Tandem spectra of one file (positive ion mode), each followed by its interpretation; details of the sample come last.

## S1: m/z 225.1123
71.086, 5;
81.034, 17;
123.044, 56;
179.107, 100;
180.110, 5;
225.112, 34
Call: Peaks explained: 179.107 C11H15O2+, 123.044 C7H7O2+, 81.034 C5H5O+, 71.086 C5H11+. Likely formula C12H16O4 ([M+H]+, ion C12H17O4+). Confidence 0.99. RT = 5.6 min

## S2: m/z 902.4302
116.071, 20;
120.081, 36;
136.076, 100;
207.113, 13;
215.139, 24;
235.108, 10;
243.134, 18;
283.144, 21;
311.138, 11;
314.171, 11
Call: Assigned ions: 283.144 C17H19N2O2+, 215.139 C10H19N2O3+, 136.076 C8H10NO+, 120.081 C8H10N+. Composition C46H60N7O12+; not identified further. Class: Polypeptides. Confidence 0.98. RT = 4.6 min

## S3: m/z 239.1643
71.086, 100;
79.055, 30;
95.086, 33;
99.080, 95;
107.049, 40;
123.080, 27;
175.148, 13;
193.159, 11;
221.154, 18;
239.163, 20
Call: Fragments: 99.080 C6H11O+, 71.086 C5H11+. Composition C14H23O3+; not identified further. Confidence 0.99. RT = 5.6 min

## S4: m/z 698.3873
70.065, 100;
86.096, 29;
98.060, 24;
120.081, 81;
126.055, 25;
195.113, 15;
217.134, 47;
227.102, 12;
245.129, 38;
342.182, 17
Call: Peaks explained: 217.134 C13H17N2O+, 120.081 C8H10N+, 70.065 C4H8N+. Likely formula C35H51N7O8 ([M+H]+, ion C35H52N7O8+). Class: Polypeptides. Confidence 0.92. RT = 4.9 min.
Possible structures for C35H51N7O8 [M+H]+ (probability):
0.11 CC(C)CC(NC(=O)C(Cc1ccccc1)NC(=O)C1CCCN1C(=O)C1CCCN1)C(=O)NC(CCC(N)=O)C(=O)N1CCCC1C(=O)O (in silico)
0.04 CCC(C)C(NC(=O)C(Cc1ccccc1)NC(=O)C1CCCN1C(=O)C1CCCN1)C(=O)NC(CCC(N)=O)C(=O)N1CCCC1C(=O)O (in silico)
0.85 not listed

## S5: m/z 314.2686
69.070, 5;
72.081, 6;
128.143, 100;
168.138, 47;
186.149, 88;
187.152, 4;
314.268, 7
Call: Assigned ions: 186.149 C10H20NO2+, 168.138 C10H18NO+, 128.143 C8H18N+, 72.081 C4H10N+, 69.070 C5H9+. Composition C18H36NO3+; not identified further. Confidence 0.99. RT = 5.4 min

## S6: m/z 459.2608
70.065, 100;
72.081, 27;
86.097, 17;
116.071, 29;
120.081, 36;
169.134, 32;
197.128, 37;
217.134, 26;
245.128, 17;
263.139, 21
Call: Likely formula C24H34N4O5 ([M+H]+, ion C24H35N4O5+). Confidence 0.98. RT = 4.2 min.
Possible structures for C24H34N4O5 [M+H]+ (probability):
0.18 CC(C)C(N)C(=O)N1CCCC1C(=O)NC(Cc1ccccc1)C(=O)N1CCCC1C(=O)O (in silico)
0.82 not listed

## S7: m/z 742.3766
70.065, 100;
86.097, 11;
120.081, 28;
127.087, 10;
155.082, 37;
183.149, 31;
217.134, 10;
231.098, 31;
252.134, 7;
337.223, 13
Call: Peaks explained: 231.098 C9H15N2O5+, 155.082 C7H11N2O2+, 70.065 C4H8N+. Likely formula C36H51N7O10 ([M+H]+, ion C36H52N7O10+). Confidence 0.96. RT = 4.3 min

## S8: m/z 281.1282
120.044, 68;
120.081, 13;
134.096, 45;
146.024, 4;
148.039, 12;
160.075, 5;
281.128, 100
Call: Fragments: 160.075 C10H10NO+, 148.039 C8H6NO2+, 134.096 C9H12N+, 120.044 C7H6NO+. Neutral formula C17H16N2O2 ([M+H]+); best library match cyclopeptine, SMILES CN1C(=O)c2ccccc2N=C(O)C1Cc1ccccc1. A positional isomer or stereoisomer could give the same spectrum. RT = 5.3 min

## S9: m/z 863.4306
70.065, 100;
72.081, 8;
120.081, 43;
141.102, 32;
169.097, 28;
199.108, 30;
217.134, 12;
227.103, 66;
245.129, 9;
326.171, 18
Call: Main product ions: 227.103 C10H15N2O4+, 70.065 C4H8N+. Composition C43H59N8O11+; not identified further. Confidence 0.95. RT = 4.6 min

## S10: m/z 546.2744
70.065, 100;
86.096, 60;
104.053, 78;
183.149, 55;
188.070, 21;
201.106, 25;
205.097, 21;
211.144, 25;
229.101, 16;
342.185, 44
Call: Likely formula C27H39N5O5S ([M+H]+, ion C27H40N5O5S+). Confidence 1.00. RT = 4.6 min.
Possible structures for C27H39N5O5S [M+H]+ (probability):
0.08 CSCCC(N)C(=O)N1CCCC1C(=O)NC(CC(C)C)C(=O)NC(Cc1c[nH]c2ccccc12)C(=O)O (in silico)
0.06 CCC(C)C(NC(=O)C1CCCN1C(=O)C(N)CCSC)C(=O)NC(Cc1c[nH]c2ccccc12)C(=O)O (in silico)
0.86 not listed

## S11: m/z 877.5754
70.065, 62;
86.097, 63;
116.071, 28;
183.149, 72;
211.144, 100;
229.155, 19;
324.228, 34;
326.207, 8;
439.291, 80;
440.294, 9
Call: Peaks explained: 211.144 C11H19N2O2+, 183.149 C10H19N2O+. Composition C44H77N8O10+; not identified further. Confidence 0.99. RT = 4.2 min

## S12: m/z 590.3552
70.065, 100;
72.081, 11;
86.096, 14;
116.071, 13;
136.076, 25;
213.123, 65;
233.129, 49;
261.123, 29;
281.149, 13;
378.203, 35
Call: Peaks explained: 233.129 C13H17N2O2+, 213.123 C10H17N2O3+, 70.065 C4H8N+. Likely formula C30H47N5O7 ([M+H]+, ion C30H48N5O7+). Class: Polypeptides. Confidence 0.96. RT = 4.3 min.
Possible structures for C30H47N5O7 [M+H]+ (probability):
0.09 CC(C)CC(N)C(=O)NC(C(=O)N1CCCC1C(=O)NC(Cc1ccc(O)cc1)C(=O)NC(C(=O)O)C(C)C)C(C)C (in silico)
0.06 CCC(C)C(NC(=O)C(N)C(C)C)C(=O)N1CCCC1C(=O)NC(Cc1ccc(O)cc1)C(=O)NC(C(=O)O)C(C)C (in silico)
0.85 not listed

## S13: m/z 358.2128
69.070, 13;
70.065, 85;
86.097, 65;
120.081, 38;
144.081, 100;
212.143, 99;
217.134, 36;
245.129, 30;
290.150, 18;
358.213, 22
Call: Main product ions: 217.134 C13H17N2O+, 212.143 C15H18N+, 144.081 C10H10N+, 120.081 C8H10N+, 86.097 C5H12N+, 70.065 C4H8N+. Composition C20H28N3O3+; not identified further. Class: Carboxylic acids and derivatives. Confidence 1.00. RT = 4.8 min

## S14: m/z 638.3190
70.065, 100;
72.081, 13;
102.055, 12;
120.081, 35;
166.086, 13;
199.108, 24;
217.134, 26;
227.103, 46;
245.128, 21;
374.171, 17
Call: Assigned ions: 227.103 C10H15N2O4+, 70.065 C4H8N+. Likely formula C33H43N5O8 ([M+H]+, ion C33H44N5O8+). Confidence 1.00. RT = 4.6 min.
Possible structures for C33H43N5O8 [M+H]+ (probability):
0.19 CC(C)C(NC(=O)C(CCC(=O)O)NC(=O)C1CCCN1C(=O)C(N)Cc1ccccc1)C(=O)NC(Cc1ccccc1)C(=O)O (in silico)
0.81 not listed

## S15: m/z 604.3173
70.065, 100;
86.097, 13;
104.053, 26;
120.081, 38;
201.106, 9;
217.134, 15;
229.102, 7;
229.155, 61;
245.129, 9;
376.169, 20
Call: Fragments: 229.155 C11H21N2O3+, 120.081 C8H10N+, 104.053 C4H10NS+, 70.065 C4H8N+. Likely formula C30H45N5O6S ([M+H]+, ion C30H46N5O6S+). Confidence 0.90. RT = 4.7 min

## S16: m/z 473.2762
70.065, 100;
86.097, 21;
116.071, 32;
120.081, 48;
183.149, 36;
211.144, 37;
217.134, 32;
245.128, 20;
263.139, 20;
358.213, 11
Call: Fragment formulas: 120.081 C8H10N+, 70.065 C4H8N+. Likely formula C25H36N4O5 ([M+H]+, ion C25H37N4O5+). Confidence 1.00. RT = 4.4 min.
Possible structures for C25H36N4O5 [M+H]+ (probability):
0.12 CC(C)CC(N)C(=O)N1CCCC1C(=O)NC(Cc1ccccc1)C(=O)N1CCCC1C(=O)O (in silico)
0.06 CCC(C)C(N)C(=O)N1CCCC1C(=O)NC(Cc1ccccc1)C(=O)N1CCCC1C(=O)O (in silico)
0.82 not listed

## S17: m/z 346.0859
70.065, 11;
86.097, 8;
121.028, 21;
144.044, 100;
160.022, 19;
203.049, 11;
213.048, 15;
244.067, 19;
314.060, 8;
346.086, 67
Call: Peaks explained: 144.044 C9H6NO+, 121.028 C7H5O2+. Tentative composition C16H16N3O4S+. Confidence 0.64. RT = 5.1 min

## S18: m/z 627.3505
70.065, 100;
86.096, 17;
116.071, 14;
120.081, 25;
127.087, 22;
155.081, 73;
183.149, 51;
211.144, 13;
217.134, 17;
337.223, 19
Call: Fragments: 217.134 C13H17N2O+, 183.149 C10H19N2O+, 155.081 C7H11N2O2+, 127.087 C6H11N2O+, 120.081 C8H10N+, 70.065 C4H8N+. Likely formula C32H46N6O7 ([M+H]+, ion C32H47N6O7+). Class: Polypeptides. Confidence 0.99. RT = 4.3 min.
Possible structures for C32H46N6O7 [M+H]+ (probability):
0.07 CC(C)CC(NC(=O)C1CCCN1C(=O)CNC(=O)C1CCCN1C(=O)C(N)Cc1ccccc1)C(=O)N1CCCC1C(=O)O (in silico)
0.03 CCC(C)C(NC(=O)C1CCCN1C(=O)CNC(=O)C1CCCN1C(=O)C(N)Cc1ccccc1)C(=O)N1CCCC1C(=O)O (in silico)
0.90 not listed

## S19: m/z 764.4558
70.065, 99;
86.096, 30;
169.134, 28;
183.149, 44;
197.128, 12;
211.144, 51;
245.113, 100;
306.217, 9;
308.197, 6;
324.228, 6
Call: Fragments: 245.113 C10H17N2O5+, 211.144 C11H19N2O2+, 183.149 C10H19N2O+, 70.065 C4H8N+. Likely formula C37H61N7O10 ([M+H]+, ion C37H62N7O10+). Class: Polypeptides. Confidence 0.93. RT = 4.4 min

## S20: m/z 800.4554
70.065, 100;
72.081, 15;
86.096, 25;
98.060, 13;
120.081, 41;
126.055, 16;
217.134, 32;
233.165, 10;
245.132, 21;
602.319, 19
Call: Assigned ions: 217.134 C13H17N2O+, 120.081 C8H10N+, 70.065 C4H8N+. Likely formula C40H61N7O10 ([M+H]+, ion C40H62N7O10+). Class: Polypeptides. Confidence 0.93. RT = 4.6 min

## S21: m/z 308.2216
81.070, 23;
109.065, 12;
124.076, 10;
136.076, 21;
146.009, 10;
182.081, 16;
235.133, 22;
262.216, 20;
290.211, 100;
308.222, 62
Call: Main product ions: 290.211 C18H28NO2+, 235.133 C14H19O3+, 81.070 C6H9+. Likely formula C18H29NO3 ([M+H]+, ion C18H30NO3+). Confidence 0.82. RT = 5.7 min.
Possible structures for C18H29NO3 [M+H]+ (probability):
0.32 CCCCCCCC(C)NC(Cc1ccc(O)cc1)C(=O)O
0.29 CCCCCCCCCNC(Cc1ccc(O)cc1)C(=O)O
0.04 O=C(O)CC1(CN2CC3(CCCCC3)CC2=O)CCCCC1
0.35 not listed

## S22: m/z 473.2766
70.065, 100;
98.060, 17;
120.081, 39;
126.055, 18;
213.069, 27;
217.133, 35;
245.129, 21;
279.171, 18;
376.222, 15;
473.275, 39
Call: Peaks explained: 120.081 C8H10N+, 70.065 C4H8N+. Likely formula C25H36N4O5 ([M+H]+, ion C25H37N4O5+). Class: Polypeptides. Confidence 0.99. RT = 5.5 min.
Possible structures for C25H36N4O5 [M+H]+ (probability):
0.16 CC(C)CC(NC(=O)C(Cc1ccccc1)NC(=O)C1CCCN1C(=O)C1CCCN1)C(=O)O (in silico)
0.07 CCC(C)C(NC(=O)C(Cc1ccccc1)NC(=O)C1CCCN1C(=O)C1CCCN1)C(=O)O (in silico)
0.77 not listed

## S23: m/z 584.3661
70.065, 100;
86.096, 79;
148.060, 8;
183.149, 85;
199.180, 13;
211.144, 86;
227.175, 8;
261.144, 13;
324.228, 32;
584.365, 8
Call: Main product ions: 211.144 C11H19N2O2+, 183.149 C10H19N2O+, 70.065 C4H8N+. Likely formula C28H49N5O8 ([M+H]+, ion C28H50N5O8+). Class: Polypeptides. Confidence 1.00. RT = 4.4 min

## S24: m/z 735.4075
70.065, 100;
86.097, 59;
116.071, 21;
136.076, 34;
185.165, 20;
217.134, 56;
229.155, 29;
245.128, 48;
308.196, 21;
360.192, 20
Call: Peaks explained: 217.134 C13H17N2O+, 86.097 C5H12N+, 70.065 C4H8N+. Likely formula C39H54N6O8 ([M+H]+, ion C39H55N6O8+). Class: Polypeptides. Confidence 0.91. RT = 4.7 min.
Possible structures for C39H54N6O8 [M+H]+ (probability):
0.51 CC(C)CC(N)C(=O)NC(C(=O)NC(Cc1ccc(O)cc1)C(=O)N1CCCC1C(=O)NC(Cc1ccccc1)C(=O)N1CCCC1C(=O)O)C(C)C
0.49 not listed

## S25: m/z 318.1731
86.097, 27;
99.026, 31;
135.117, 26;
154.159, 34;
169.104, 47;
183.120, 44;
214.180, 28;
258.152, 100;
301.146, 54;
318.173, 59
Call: Assigned ions: 301.146 C15H25O4S+, 258.152 C13H24NO2S+. Composition C15H28NO4S+; not identified further. Class: Carboxylic acids and derivatives. Confidence 0.98. RT = 5.4 min

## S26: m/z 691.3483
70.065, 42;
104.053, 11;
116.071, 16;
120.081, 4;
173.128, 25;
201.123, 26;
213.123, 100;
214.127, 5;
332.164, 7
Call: Assigned ions: 213.123 C10H17N2O3+, 201.123 C9H17N2O3+, 173.128 C8H17N2O2+, 116.071 C5H10NO2+, 104.053 C4H10NS+, 70.065 C4H8N+. Composition C33H51N6O8S+; not identified further. Class: Polypeptides. Confidence 0.98. RT = 4.2 min

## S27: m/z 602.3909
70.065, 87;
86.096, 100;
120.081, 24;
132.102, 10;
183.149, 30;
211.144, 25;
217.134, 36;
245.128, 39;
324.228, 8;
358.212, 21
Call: Main product ions: 245.128 C14H17N2O2+, 86.096 C5H12N+, 70.065 C4H8N+. Likely formula C32H51N5O6 ([M+H]+, ion C32H52N5O6+). Class: Polypeptides. Confidence 0.99. RT = 5.3 min

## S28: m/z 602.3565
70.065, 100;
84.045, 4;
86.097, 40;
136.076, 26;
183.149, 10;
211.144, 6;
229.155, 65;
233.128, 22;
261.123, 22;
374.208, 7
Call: Peaks explained: 229.155 C11H21N2O3+, 70.065 C4H8N+. Likely formula C31H47N5O7 ([M+H]+, ion C31H48N5O7+). Class: Polypeptides. Confidence 0.91. RT = 4.7 min

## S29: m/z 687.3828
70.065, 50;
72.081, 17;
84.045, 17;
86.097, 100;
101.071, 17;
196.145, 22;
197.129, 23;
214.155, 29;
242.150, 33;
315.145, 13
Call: Assigned ions: 242.150 C11H20N3O3+, 214.155 C10H20N3O2+, 197.129 C10H17N2O2+, 196.145 C10H18N3O+, 86.097 C5H12N+, 70.065 C4H8N+. Composition C33H51N8O8+; not identified further. Class: Polypeptides. Confidence 0.99. RT = 4.5 min

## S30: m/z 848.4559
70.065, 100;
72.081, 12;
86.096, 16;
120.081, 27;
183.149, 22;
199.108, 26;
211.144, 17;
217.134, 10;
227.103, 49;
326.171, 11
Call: Assigned ions: 227.103 C10H15N2O4+, 120.081 C8H10N+, 70.065 C4H8N+. Likely formula C44H61N7O10 ([M+H]+, ion C44H62N7O10+). Confidence 0.93. RT = 5.0 min

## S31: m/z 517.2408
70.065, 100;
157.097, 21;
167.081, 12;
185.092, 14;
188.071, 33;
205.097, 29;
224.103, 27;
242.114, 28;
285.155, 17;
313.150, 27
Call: Main product ions: 205.097 C11H13N2O2+, 188.071 C11H10NO2+, 70.065 C4H8N+. Likely formula C24H32N6O7 ([M+H]+, ion C24H33N6O7+). Class: Polypeptides. Confidence 0.97. RT = 5.2 min.
Possible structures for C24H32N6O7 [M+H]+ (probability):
0.23 CC(NC(=O)CNC(=O)C(CO)NC(=O)C1CCCN1)C(=O)NC(Cc1c[nH]c2ccccc12)C(=O)O (in silico)
0.77 not listed

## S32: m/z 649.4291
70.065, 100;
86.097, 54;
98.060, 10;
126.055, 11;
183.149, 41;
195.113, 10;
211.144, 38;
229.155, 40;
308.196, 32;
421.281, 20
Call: Fragment formulas: 308.196 C16H26N3O3+, 229.155 C11H21N2O3+, 211.144 C11H19N2O2+, 183.149 C10H19N2O+, 86.097 C5H12N+, 70.065 C4H8N+. Likely formula C33H56N6O7 ([M+H]+, ion C33H57N6O7+). Class: Polypeptides. Confidence 0.93. RT = 4.8 min

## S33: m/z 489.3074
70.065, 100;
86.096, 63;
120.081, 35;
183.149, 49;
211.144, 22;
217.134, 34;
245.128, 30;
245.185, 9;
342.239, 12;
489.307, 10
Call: Main product ions: 245.128 C14H17N2O2+, 217.134 C13H17N2O+, 183.149 C10H19N2O+, 120.081 C8H10N+, 86.096 C5H12N+, 70.065 C4H8N+. Likely formula C26H40N4O5 ([M+H]+, ion C26H41N4O5+). Class: Polypeptides. Confidence 0.99. RT = 4.7 min.
Possible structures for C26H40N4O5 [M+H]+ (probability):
0.08 CCC(C)C(NC(=O)C(NC(=O)C1CCCN1C(=O)C(N)Cc1ccccc1)C(C)CC)C(=O)O (in silico)
0.04 CCC(C)C(NC(=O)C1CCCN1C(=O)C(N)Cc1ccccc1)C(=O)NC(CC(C)C)C(=O)O (in silico)
0.03 CCC(C)C(NC(=O)C(CC(C)C)NC(=O)C1CCCN1C(=O)C(N)Cc1ccccc1)C(=O)O (in silico)
0.85 not listed

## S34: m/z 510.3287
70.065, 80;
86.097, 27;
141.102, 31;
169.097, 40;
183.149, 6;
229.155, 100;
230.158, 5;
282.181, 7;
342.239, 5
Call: Main product ions: 229.155 C11H21N2O3+, 70.065 C4H8N+. Likely formula C25H43N5O6 ([M+H]+, ion C25H44N5O6+). Class: Polypeptides. Confidence 0.99. RT = 4.3 min

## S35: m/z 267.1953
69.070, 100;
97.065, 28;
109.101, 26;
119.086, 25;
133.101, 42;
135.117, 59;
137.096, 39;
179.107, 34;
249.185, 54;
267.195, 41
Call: Fragment formulas: 249.185 C16H25O2+, 135.117 C10H15+, 133.101 C10H13+, 69.070 C5H9+. Composition C16H27O3+; not identified further. Confidence 0.99. RT = 5.6 min

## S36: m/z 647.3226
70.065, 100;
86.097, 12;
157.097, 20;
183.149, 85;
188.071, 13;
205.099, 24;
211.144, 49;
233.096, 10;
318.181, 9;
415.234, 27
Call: Assigned ions: 211.144 C11H19N2O2+, 183.149 C10H19N2O+, 157.097 C7H13N2O2+, 70.065 C4H8N+. Likely formula C31H46N6O7S ([M+H]+, ion C31H47N6O7S+). Confidence 1.00. RT = 4.6 min

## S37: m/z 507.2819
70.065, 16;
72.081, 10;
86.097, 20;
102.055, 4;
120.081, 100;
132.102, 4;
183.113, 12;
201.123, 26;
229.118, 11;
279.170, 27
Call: Main product ions: 279.170 C15H23N2O3+, 201.123 C9H17N2O3+, 120.081 C8H10N+. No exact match. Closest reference: Glu-Val-Phe, CC(C)C(NC(=O)C(N)CCC(=O)O)C(=O)NC(Cc1ccccc1)C(=O)O ([M+H]+ 394.1973), shifted by +113.0841 (+C6H11NO). Ion C25H39N4O7+, neutral C25H38N4O7. Most simply a leucine or isoleucine residue added, position undetermined. The link is tentative. RT = 4.4 min

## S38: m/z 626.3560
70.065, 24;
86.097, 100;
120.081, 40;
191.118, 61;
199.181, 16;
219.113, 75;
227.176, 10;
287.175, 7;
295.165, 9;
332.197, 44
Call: Fragment formulas: 219.113 C12H15N2O2+, 86.097 C5H12N+. Composition C33H48N5O7+; not identified further. Confidence 1.00. RT = 4.8 min

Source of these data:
Source given for the study: food fermentation metagenome
Acquired on: Q Exactive
Preparation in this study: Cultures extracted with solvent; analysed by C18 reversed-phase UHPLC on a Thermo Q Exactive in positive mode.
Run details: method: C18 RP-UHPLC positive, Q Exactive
Title: cheese cultures - Jan 2018
Tags: cheese, bacteria, fungi, untargeted
